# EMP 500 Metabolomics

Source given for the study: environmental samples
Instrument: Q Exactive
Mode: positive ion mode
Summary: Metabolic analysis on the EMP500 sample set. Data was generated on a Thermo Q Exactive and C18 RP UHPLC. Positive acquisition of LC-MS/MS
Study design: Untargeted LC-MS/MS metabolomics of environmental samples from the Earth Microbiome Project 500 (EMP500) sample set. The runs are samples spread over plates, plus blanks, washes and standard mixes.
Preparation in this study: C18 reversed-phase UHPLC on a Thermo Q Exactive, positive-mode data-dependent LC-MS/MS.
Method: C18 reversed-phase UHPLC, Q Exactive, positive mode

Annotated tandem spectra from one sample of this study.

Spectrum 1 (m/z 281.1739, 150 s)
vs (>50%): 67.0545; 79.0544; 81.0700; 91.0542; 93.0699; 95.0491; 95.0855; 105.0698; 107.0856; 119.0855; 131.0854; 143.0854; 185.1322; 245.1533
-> Composition C16H25O4+; not identified further.
Assigned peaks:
  67.0545: C5H7+
  79.0544: C6H7+
  81.0700: C6H9+
  91.0542: C7H7+ (C9H18O4 lost)
  93.0699: C7H9+ (C9H16O4 lost)
  95.0491: C6H7O+ (C10H18O3 lost)
  95.0855: C7H11+ (C9H14O4 lost)
  105.0698: C8H9+ (C8H16O4 lost)
  107.0856: C8H11+ (C8H14O4 lost)
  119.0855: C9H11+ (C7H14O4 lost)
  131.0854: C10H11+ (C6H14O4 lost)
  143.0854: C11H11+ (C5H14O4 lost)
  185.1322: C14H17+ (C2H8O4 lost)
  245.1533: C16H21O2+ (2 H2O lost)
Chance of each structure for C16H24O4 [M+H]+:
  CC1CCCC=CC2CC(O)CC2C(O)C=CC(=O)O1: 0.18
  not listed: 0.82

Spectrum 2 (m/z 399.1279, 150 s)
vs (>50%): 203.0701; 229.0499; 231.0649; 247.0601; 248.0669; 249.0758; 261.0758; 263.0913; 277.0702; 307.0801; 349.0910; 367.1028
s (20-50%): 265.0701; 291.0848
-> Ion C18H23O10+, likely [M+H]+ of C18H22O10; structure open.
Assigned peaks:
  203.0701: C12H11O3+ (C6H12O7 lost)
  231.0649: C13H11O4+ (C5H12O6 lost)
  247.0601: C13H11O5+ (C5H12O5 lost)
  248.0669: C13H12O5+•
  249.0758: C13H13O5+ (C5H10O5 lost)
  261.0758: C14H13O5+ (C4H10O5 lost)
  263.0913: C14H15O5+ (C4H8O5 lost)
  265.0701: C13H13O6+ (C5H10O4 lost)
  277.0702: C14H13O6+ (C4H10O4 lost)
  291.0848: C15H15O6+ (C3H8O4 lost)
  307.0801: C15H15O7+ (C3H8O3 lost)
  349.0910: C17H17O8+ (CH6O2 lost)
  367.1028: C17H19O9+ (CH4O lost)
Chance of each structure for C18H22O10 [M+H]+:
  COC(=O)C1C(=O)C(C(=O)OC)C2(C)C(C(=O)OC)C(=O)C(C(=O)OC)C12C: 0.33
  COC(=O)C1=C(OC)C(C(=O)OC)C2C(C(=O)OC)=C(OC)C(C(=O)OC)C12: 0.11
  COC(=O)C1=C(O)C2(C(=O)OC)CC(C)(C(=O)OC)C(=O)C(C(=O)OC)(C1)C2: 0.08
  COC(=O)C1=CC2C(C(=O)OC)C(C(=O)OC)C1C(C(=O)OC)C2C(=O)OC: 0.05
  COC(=O)C1C(=O)C(C)(C(=O)OC)C2C(C(=O)OC)C(=O)C(C)(C(=O)OC)C12: 0.03
  not listed: 0.40

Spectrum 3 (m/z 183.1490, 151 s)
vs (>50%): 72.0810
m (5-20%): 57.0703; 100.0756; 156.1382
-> Composition C10H19N2O+; not identified further.
Assigned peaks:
  57.0703: C4H9+ (C6H10N2O lost)
  72.0810: C4H10N+ (C6H9NO lost)
  100.0756: C5H10NO+ (C5H9N lost)
  156.1382: C9H18NO+ (HCN lost)

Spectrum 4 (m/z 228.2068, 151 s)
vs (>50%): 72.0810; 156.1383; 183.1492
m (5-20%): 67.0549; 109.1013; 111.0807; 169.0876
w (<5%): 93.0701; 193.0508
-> Composition C12H26N3O+; not identified further.
Assigned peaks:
  67.0549: C5H7+ (C7H19N3O lost)
  72.0810: C4H10N+ (C8H16N2O lost)
  109.1013: C8H13+ (C4H13N3O lost)
  111.0807: C7H11O+ (C5H15N3 lost)
  156.1383: C9H18NO+ (C3H8N2 lost)
  183.1492: C10H19N2O+ (C2H7N lost)

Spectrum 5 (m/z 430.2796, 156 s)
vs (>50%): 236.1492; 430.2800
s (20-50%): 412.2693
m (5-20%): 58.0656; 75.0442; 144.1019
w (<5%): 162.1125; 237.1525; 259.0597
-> Ion C22H40NO7+, likely [M+H]+ of C22H39NO7; structure open.
Assigned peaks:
  58.0656: C3H8N+
  75.0442: C3H7O2+
  144.1019: C7H14NO2+
  236.1492: C10H22NO5+ (C12H18O2 lost)
  412.2693: C22H38NO6+ (H2O lost)
  430.2800: precursor

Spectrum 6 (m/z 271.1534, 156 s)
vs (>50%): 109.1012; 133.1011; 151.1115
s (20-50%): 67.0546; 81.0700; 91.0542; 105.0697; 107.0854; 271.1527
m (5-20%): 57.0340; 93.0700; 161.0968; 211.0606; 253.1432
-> Composition C14H23O5+; not identified further.
Assigned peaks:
  57.0340: C3H5O+
  67.0546: C5H7+
  81.0700: C6H9+ (C8H14O5 lost)
  91.0542: C7H7+ (C7H16O5 lost)
  93.0700: C7H9+ (C7H14O5 lost)
  105.0697: C8H9+ (C6H14O5 lost)
  107.0854: C8H11+ (C6H12O5 lost)
  109.1012: C8H13+ (C6H10O5 lost)
  133.1011: C10H13+ (C4H10O5 lost)
  151.1115: C10H15O+ (C4H8O4 lost)
  161.0968: C11H13O+ (C3H10O4 lost)
  253.1432: C14H21O4+ (H2O lost)
  271.1527: precursor

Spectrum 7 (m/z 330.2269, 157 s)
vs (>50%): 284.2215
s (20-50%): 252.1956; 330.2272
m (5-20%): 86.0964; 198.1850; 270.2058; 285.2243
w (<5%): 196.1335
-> Ion C17H32NO5+, likely [M+H]+ of C17H31NO5; structure open.
Assigned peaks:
  86.0964: C5H12N+
  198.1850: C12H24NO+ (C5H8O4 lost)
  252.1956: C15H26NO2+ (C2H6O3 lost)
  270.2058: C15H28NO3+ (C2H4O2 lost)
  284.2215: C16H30NO3+ (CH2O2 lost)
  330.2272: precursor

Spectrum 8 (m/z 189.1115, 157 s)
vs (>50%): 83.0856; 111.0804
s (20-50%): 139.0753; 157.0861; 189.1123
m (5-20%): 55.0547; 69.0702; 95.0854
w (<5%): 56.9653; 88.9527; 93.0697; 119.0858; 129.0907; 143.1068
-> Composition C9H17O4+; not identified further.
Assigned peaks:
  55.0547: C4H7+ (C5H10O4 lost)
  69.0702: C5H9+ (C4H8O4 lost)
  83.0856: C6H11+ (C3H6O4 lost)
  93.0697: C7H9+ (C2H8O4 lost)
  95.0854: C7H11+ (C2H6O4 lost)
  111.0804: C7H11O+ (C2H6O3 lost)
  139.0753: C8H11O2+ (CH6O2 lost)
  143.1068: C8H15O2+ (CH2O2 lost)
  157.0861: C8H13O3+ (CH4O lost)
  189.1123: precursor

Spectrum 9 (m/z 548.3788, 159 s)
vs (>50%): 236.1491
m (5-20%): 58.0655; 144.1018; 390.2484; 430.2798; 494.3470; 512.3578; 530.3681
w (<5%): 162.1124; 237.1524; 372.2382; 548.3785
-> Ion C28H54NO9+, likely [M+H]+ of C28H53NO9; structure open.
Assigned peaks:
  58.0655: C3H8N+
  144.1018: C7H14NO2+
  236.1491: C10H22NO5+
  390.2484: C19H36NO7+ (C9H18O2 lost)
  430.2798: C22H40NO7+ (C6H14O2 lost)
  494.3470: C28H48NO6+ (3 H2O lost)
  512.3578: C28H50NO7+ (2 H2O lost)
  530.3681: C28H52NO8+ (H2O lost)
  548.3785: precursor

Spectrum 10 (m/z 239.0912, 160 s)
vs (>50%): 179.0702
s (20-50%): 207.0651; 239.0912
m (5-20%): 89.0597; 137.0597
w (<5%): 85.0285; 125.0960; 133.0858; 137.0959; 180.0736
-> Ion C12H15O5+, likely [M+H]+ of C12H14O5; structure open.
Assigned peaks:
  85.0285: C4H5O2+ (C8H10O3 lost)
  89.0597: C4H9O2+ (C8H6O3 lost)
  125.0960: C8H13O+ (C4H2O4 lost)
  137.0597: C8H9O2+ (C4H6O3 lost)
  137.0959: C9H13O+ (C3H2O4 lost)
  179.0702: C10H11O3+ (C2H4O2 lost)
  207.0651: C11H11O4+ (CH4O lost)
  239.0912: precursor

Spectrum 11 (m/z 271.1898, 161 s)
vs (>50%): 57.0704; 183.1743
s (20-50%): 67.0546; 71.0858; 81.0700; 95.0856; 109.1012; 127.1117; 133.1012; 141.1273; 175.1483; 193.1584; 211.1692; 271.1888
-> Composition C15H27O4+; not identified further.
Assigned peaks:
  57.0704: C4H9+
  67.0546: C5H7+
  71.0858: C5H11+
  81.0700: C6H9+ (C9H18O4 lost)
  95.0856: C7H11+ (C8H16O4 lost)
  109.1012: C8H13+ (C7H14O4 lost)
  127.1117: C8H15O+ (C7H12O3 lost)
  133.1012: C10H13+ (C5H14O4 lost)
  141.1273: C9H17O+ (C6H10O3 lost)
  175.1483: C13H19+ (C2H8O4 lost)
  183.1743: C12H23O+ (C3H4O3 lost)
  193.1584: C13H21O+ (C2H6O3 lost)
  211.1692: C13H23O2+ (C2H4O2 lost)
  271.1888: precursor

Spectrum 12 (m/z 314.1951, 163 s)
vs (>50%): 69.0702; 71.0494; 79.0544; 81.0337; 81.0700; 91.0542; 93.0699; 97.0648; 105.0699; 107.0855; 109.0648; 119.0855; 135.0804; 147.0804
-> Ion C16H28NO5+, likely [M+NH4]+ of C16H24O5; structure open.
Assigned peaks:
  69.0702: C5H9+
  71.0494: C4H7O+
  79.0544: C6H7+
  81.0337: C5H5O+
  81.0700: C6H9+
  91.0542: C7H7+
  93.0699: C7H9+
  97.0648: C6H9O+
  105.0699: C8H9+
  107.0855: C8H11+
  109.0648: C7H9O+
  119.0855: C9H11+ (C7H17NO5 lost)
  135.0804: C9H11O+ (C7H17NO4 lost)
  147.0804: C10H11O+ (C6H17NO4 lost)

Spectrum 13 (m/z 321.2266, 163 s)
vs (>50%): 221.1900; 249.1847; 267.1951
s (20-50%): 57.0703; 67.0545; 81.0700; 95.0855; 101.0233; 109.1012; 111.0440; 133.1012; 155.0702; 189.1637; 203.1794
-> Ion C16H33O6+, likely [M+H]+ of C16H32O6; structure open.
Assigned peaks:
  57.0703: C4H9+
  67.0545: C5H7+
  81.0700: C6H9+
  95.0855: C7H11+
  101.0233: C4H5O3+
  109.1012: C8H13+
  111.0440: C6H7O2+
  133.1012: C10H13+ (C6H20O6 lost)
  155.0702: C8H11O3+ (C8H22O3 lost)
  189.1637: C14H21+ (C2H12O6 lost)
  203.1794: C15H23+ (CH10O6 lost)
  221.1900: C15H25O+ (CH8O5 lost)
  249.1847: C16H25O2+ (H8O4 lost)
  267.1951: C16H27O3+ (3 H2O lost)

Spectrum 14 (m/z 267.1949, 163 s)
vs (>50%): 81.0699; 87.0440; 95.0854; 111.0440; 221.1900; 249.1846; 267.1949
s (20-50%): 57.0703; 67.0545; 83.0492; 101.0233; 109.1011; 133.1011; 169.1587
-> Composition C16H27O3+; not identified further. Co-elutes with 13, which gives this ion as a fragment: possibly formed in the source.
Assigned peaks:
  57.0703: C4H9+
  67.0545: C5H7+
  81.0699: C6H9+ (C10H18O3 lost)
  83.0492: C5H7O+ (C11H20O2 lost)
  87.0440: C4H7O2+ (C12H20O lost)
  95.0854: C7H11+ (C9H16O3 lost)
  101.0233: C4H5O3+ (C12H22 lost)
  109.1011: C8H13+ (C8H14O3 lost)
  111.0440: C6H7O2+ (C10H20O lost)
  133.1011: C10H13+ (C6H14O3 lost)
  169.1587: C11H21O+ (C5H6O2 lost)
  221.1900: C15H25O+ (CH2O2 lost)
  249.1846: C16H25O2+ (H2O lost)
  267.1949: precursor

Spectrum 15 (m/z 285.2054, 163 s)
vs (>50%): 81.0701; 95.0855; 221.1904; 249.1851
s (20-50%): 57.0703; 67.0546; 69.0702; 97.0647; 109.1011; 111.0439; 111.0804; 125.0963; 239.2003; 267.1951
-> Ion C16H29O4+, likely [M+H]+ of C16H28O4; structure open.
Assigned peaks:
  57.0703: C4H9+
  67.0546: C5H7+
  69.0702: C5H9+
  81.0701: C6H9+
  95.0855: C7H11+ (C9H18O4 lost)
  97.0647: C6H9O+ (C10H20O3 lost)
  109.1011: C8H13+ (C8H16O4 lost)
  111.0439: C6H7O2+ (C10H22O2 lost)
  111.0804: C7H11O+ (C9H18O3 lost)
  125.0963: C8H13O+ (C8H16O3 lost)
  221.1904: C15H25O+ (CH2O2 + H2O lost)
  239.2003: C15H27O2+ (CH2O2 lost)
  249.1851: C16H25O2+ (2 H2O lost)
  267.1951: C16H27O3+ (H2O lost)

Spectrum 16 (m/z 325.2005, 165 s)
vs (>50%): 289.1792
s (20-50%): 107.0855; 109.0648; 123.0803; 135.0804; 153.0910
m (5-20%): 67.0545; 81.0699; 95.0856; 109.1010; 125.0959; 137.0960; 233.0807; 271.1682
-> Composition C18H29O5+; not identified further.
Assigned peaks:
  67.0545: C5H7+
  81.0699: C6H9+
  95.0856: C7H11+
  107.0855: C8H11+
  109.0648: C7H9O+
  109.1010: C8H13+
  123.0803: C8H11O+
  125.0959: C8H13O+
  135.0804: C9H11O+ (C9H18O4 lost)
  137.0960: C9H13O+ (C9H16O4 lost)
  153.0910: C9H13O2+ (C9H16O3 lost)
  271.1682: C18H23O2+ (3 H2O lost)
  289.1792: C18H25O3+ (2 H2O lost)

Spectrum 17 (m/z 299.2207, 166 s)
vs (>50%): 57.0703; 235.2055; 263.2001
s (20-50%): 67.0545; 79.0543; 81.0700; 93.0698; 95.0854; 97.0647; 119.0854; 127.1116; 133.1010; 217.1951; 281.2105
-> Composition C17H31O4+; not identified further.
Assigned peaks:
  57.0703: C4H9+
  67.0545: C5H7+
  79.0543: C6H7+
  81.0700: C6H9+
  93.0698: C7H9+
  95.0854: C7H11+
  97.0647: C6H9O+
  119.0854: C9H11+ (C8H20O4 lost)
  127.1116: C8H15O+ (C9H16O3 lost)
  133.1010: C10H13+ (C7H18O4 lost)
  217.1951: C16H25+ (CH6O4 lost)
  235.2055: C16H27O+ (CH2O2 + H2O lost)
  263.2001: C17H27O2+ (2 H2O lost)
  281.2105: C17H29O3+ (H2O lost)

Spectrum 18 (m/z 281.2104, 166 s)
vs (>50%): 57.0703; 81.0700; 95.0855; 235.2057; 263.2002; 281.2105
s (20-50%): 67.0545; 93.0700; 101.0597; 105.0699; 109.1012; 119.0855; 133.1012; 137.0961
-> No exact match. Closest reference: 8-hydroxy-8-(3-octyloxiran-2-yl)octanoic acid, CCCCCCCCC1OC1C(O)CCCCCCC(=O)O ([M+H-2H2O]+ 279.2319), shifted by +1.9793 (+O -CH2). Ion formula C17H29O3+. Treat the relationship as a lead only. Possibly an in-source product of 17.
Assigned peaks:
  57.0703: C4H9+
  67.0545: C5H7+
  81.0700: C6H9+
  93.0700: C7H9+ (C10H20O3 lost)
  95.0855: C7H11+ (C10H18O3 lost)
  105.0699: C8H9+ (C9H20O3 lost)
  109.1012: C8H13+ (C9H16O3 lost)
  119.0855: C9H11+ (C8H18O3 lost)
  133.1012: C10H13+ (C7H16O3 lost)
  137.0961: C9H13O+ (C8H16O2 lost)
  235.2057: C16H27O+ (CH2O2 lost)
  263.2002: C17H27O2+ (H2O lost)
  281.2105: precursor

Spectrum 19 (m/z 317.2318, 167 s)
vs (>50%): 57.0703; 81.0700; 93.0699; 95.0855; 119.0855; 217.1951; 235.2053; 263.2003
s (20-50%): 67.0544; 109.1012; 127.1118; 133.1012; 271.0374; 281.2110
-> Ion C17H33O5+, likely [M+H]+ of C17H32O5; structure open.
Assigned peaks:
  57.0703: C4H9+
  67.0544: C5H7+
  81.0700: C6H9+
  93.0699: C7H9+
  95.0855: C7H11+
  109.1012: C8H13+
  119.0855: C9H11+ (C8H22O5 lost)
  127.1118: C8H15O+ (C9H18O4 lost)
  133.1012: C10H13+ (C7H20O5 lost)
  217.1951: C16H25+ (CH8O5 lost)
  235.2053: C16H27O+ (CH6O4 lost)
  263.2003: C17H27O2+ (3 H2O lost)
  281.2110: C17H29O3+ (2 H2O lost)

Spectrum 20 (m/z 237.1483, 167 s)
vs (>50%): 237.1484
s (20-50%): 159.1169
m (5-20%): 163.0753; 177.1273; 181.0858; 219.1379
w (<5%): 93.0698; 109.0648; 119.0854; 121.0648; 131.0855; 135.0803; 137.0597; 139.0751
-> Ion C14H21O3+, likely [M+H]+ of C14H20O3; structure open.
Assigned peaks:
  93.0698: C7H9+ (C7H12O3 lost)
  109.0648: C7H9O+ (C7H12O2 lost)
  119.0854: C9H11+ (C5H10O3 lost)
  121.0648: C8H9O+ (C6H12O2 lost)
  131.0855: C10H11+ (C4H10O3 lost)
  135.0803: C9H11O+ (C5H10O2 lost)
  137.0597: C8H9O2+ (C6H12O lost)
  139.0751: C8H11O2+ (C6H10O lost)
  159.1169: C12H15+ (C2H6O3 lost)
  163.0753: C10H11O2+ (C4H10O lost)
  177.1273: C12H17O+ (C2H4O2 lost)
  181.0858: C10H13O3+ (C4H8 lost)
  219.1379: C14H19O2+ (H2O lost)
  237.1484: precursor

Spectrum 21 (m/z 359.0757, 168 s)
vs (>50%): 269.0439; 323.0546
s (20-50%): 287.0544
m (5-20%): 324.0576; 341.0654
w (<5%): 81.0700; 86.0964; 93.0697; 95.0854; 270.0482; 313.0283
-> Composition C18H15O8+; not identified further.
Assigned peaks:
  269.0439: C15H9O5+ (C3H6O3 lost)
  287.0544: C15H11O6+ (C3H4O2 lost)
  323.0546: C18H11O6+ (2 H2O lost)
  341.0654: C18H13O7+ (H2O lost)

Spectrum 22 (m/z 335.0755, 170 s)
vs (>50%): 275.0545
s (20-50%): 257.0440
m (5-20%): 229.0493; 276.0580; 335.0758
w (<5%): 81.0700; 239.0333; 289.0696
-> Ion C16H15O8+, likely [M+H]+ of C16H14O8; structure open.
Assigned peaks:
  229.0493: C13H9O4+ (C3H6O4 lost)
  257.0440: C14H9O5+ (C2H6O3 lost)
  275.0545: C14H11O6+ (C2H4O2 lost)
  335.0758: precursor

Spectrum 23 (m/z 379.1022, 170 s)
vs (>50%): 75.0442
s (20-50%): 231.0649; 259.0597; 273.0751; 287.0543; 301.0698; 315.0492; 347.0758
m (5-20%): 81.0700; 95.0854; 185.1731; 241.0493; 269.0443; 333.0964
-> Ion C18H19O9+, likely [M+H]+ of C18H18O9; structure open.
Assigned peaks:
  75.0442: C3H7O2+
  81.0700: C6H9+
  95.0854: C7H11+
  231.0649: C13H11O4+ (C5H8O5 lost)
  241.0493: C14H9O4+ (C4H10O5 lost)
  259.0597: C14H11O5+ (C4H8O4 lost)
  269.0443: C15H9O5+ (C3H10O4 lost)
  273.0751: C15H13O5+ (C3H6O4 lost)
  287.0543: C15H11O6+ (C3H8O3 lost)
  301.0698: C16H13O6+ (C2H6O3 lost)
  315.0492: C16H11O7+ (C2H8O2 lost)
  333.0964: C17H17O7+ (CH2O2 lost)
  347.0758: C17H15O8+ (CH4O lost)

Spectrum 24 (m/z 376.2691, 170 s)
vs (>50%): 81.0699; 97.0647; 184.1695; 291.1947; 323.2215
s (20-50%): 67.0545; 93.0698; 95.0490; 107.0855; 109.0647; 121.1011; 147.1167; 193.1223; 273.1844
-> Composition C19H38NO6+; not identified further.
Assigned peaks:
  67.0545: C5H7+
  81.0699: C6H9+
  93.0698: C7H9+
  95.0490: C6H7O+
  97.0647: C6H9O+
  107.0855: C8H11+
  109.0647: C7H9O+
  121.1011: C9H13+
  147.1167: C11H15+
  184.1695: C11H22NO+ (C8H16O5 lost)
  193.1223: C12H17O2+ (C7H21NO4 lost)
  273.1844: C18H25O2+ (CH13NO4 lost)
  291.1947: C18H27O3+ (CH11NO3 lost)
  323.2215: C19H31O4+ (2 H2O + NH3 lost)

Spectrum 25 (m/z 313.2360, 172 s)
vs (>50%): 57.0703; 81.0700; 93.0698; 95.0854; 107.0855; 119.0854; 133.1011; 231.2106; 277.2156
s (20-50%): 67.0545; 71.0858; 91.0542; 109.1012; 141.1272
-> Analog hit: Nephromopsic acid | CCCCCCCCCCCCCC1OC(=O)C(C)C1C(=O)O | [M+H]+ | delta -14.0157 | -CH2. Formula C18H32O4, [M+H]+. The formula is firmer than the structure.
Assigned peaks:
  57.0703: C4H9+
  67.0545: C5H7+
  71.0858: C5H11+
  81.0700: C6H9+
  91.0542: C7H7+
  93.0698: C7H9+
  95.0854: C7H11+
  107.0855: C8H11+
  109.1012: C8H13+
  119.0854: C9H11+ (C9H22O4 lost)
  133.1011: C10H13+ (C8H20O4 lost)
  231.2106: C17H27+ (CH6O4 lost)
  277.2156: C18H29O2+ (2 H2O lost)

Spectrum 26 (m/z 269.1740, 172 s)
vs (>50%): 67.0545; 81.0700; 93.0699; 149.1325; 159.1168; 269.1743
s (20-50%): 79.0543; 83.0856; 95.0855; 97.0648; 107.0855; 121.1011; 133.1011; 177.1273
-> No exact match. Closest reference: Dodecanedioic acid, O=C(O)CCCCCCCCCCC(=O)O ([M+H-H2O]+ 213.1485), shifted by +56.0262 (+C3H4O). That gives C15H25O4+. The link is tentative.
Assigned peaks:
  67.0545: C5H7+
  79.0543: C6H7+ (C9H18O4 lost)
  81.0700: C6H9+ (C9H16O4 lost)
  83.0856: C6H11+ (C9H14O4 lost)
  93.0699: C7H9+ (C8H16O4 lost)
  95.0855: C7H11+ (C8H14O4 lost)
  97.0648: C6H9O+ (C9H16O3 lost)
  107.0855: C8H11+ (C7H14O4 lost)
  121.1011: C9H13+ (C6H12O4 lost)
  133.1011: C10H13+ (C5H12O4 lost)
  149.1325: C11H17+ (C4H8O4 lost)
  159.1168: C12H15+ (C3H10O4 lost)
  177.1273: C12H17O+ (C3H8O3 lost)
  269.1743: precursor

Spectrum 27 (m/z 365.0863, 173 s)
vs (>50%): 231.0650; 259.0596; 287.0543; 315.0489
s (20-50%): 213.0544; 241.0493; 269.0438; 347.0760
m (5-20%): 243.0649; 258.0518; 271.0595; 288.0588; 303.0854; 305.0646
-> Ion C17H17O9+, likely [M+H]+ of C17H16O9; structure open.
Assigned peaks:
  213.0544: C13H9O3+ (C4H8O6 lost)
  231.0650: C13H11O4+ (C4H6O5 lost)
  241.0493: C14H9O4+ (C3H8O5 lost)
  243.0649: C14H11O4+ (C3H6O5 lost)
  258.0518: C14H10O5+•
  259.0596: C14H11O5+ (C3H6O4 lost)
  269.0438: C15H9O5+ (C2H8O4 lost)
  271.0595: C15H11O5+ (C2H6O4 lost)
  287.0543: C15H11O6+ (C2H6O3 lost)
  303.0854: C16H15O6+ (CH2O3 lost)
  305.0646: C15H13O7+ (C2H4O2 lost)
  315.0489: C16H11O7+ (CH6O2 lost)
  347.0760: C17H15O8+ (H2O lost)

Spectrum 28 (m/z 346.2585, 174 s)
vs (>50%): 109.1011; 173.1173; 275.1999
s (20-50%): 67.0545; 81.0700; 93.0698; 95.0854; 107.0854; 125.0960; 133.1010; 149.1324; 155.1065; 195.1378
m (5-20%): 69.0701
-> Ion C18H36NO5+, likely [M+NH4]+ of C18H32O5; structure open. Likely class: Fatty Acyls.
Assigned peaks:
  67.0545: C5H7+
  69.0701: C5H9+
  81.0700: C6H9+
  93.0698: C7H9+
  95.0854: C7H11+
  107.0854: C8H11+
  109.1011: C8H13+
  125.0960: C8H13O+
  133.1010: C10H13+
  149.1324: C11H17+ (C7H19NO5 lost)
  155.1065: C9H15O2+ (C9H21NO3 lost)
  173.1173: C9H17O3+ (C9H19NO2 lost)
  275.1999: C18H27O2+ (H9NO3 lost)

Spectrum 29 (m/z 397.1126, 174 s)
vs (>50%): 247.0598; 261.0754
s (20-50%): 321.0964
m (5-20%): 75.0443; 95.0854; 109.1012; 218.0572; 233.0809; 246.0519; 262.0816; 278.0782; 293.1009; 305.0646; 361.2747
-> Ion formula probably C18H21O10+.
Assigned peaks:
  75.0443: C3H7O2+
  95.0854: C7H11+
  109.1012: C8H13+
  218.0572: C12H10O4+•
  233.0809: C13H13O4+ (C5H8O6 lost)
  246.0519: C13H10O5+•
  247.0598: C13H11O5+ (C5H10O5 lost)
  261.0754: C14H13O5+ (C4H8O5 lost)
  293.1009: C15H17O6+ (C3H4O4 lost)
  305.0646: C15H13O7+ (C3H8O3 lost)
  321.0964: C16H17O7+ (C2H4O3 lost)
Chance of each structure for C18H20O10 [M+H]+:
  tetramethyl 2,6-dioxoadamantane-1,3,5,7-tetracarboxylate, COC(=O)C12CC3(C(=O)OC)CC(C(=O)OC)(CC(C(=O)OC)(C1)C3=O)C2=O: 0.31
  not listed: 0.69

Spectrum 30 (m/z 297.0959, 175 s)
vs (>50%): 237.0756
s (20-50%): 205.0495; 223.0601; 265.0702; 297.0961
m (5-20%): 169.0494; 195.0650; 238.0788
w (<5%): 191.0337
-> Ion formula probably C14H17O7+.
Assigned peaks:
  169.0494: C8H9O4+ (C6H8O3 lost)
  195.0650: C10H11O4+ (C4H6O3 lost)
  205.0495: C11H9O4+ (C3H8O3 lost)
  223.0601: C11H11O5+ (C3H6O2 lost)
  237.0756: C12H13O5+ (C2H4O2 lost)
  265.0702: C13H13O6+ (CH4O lost)
  297.0961: precursor
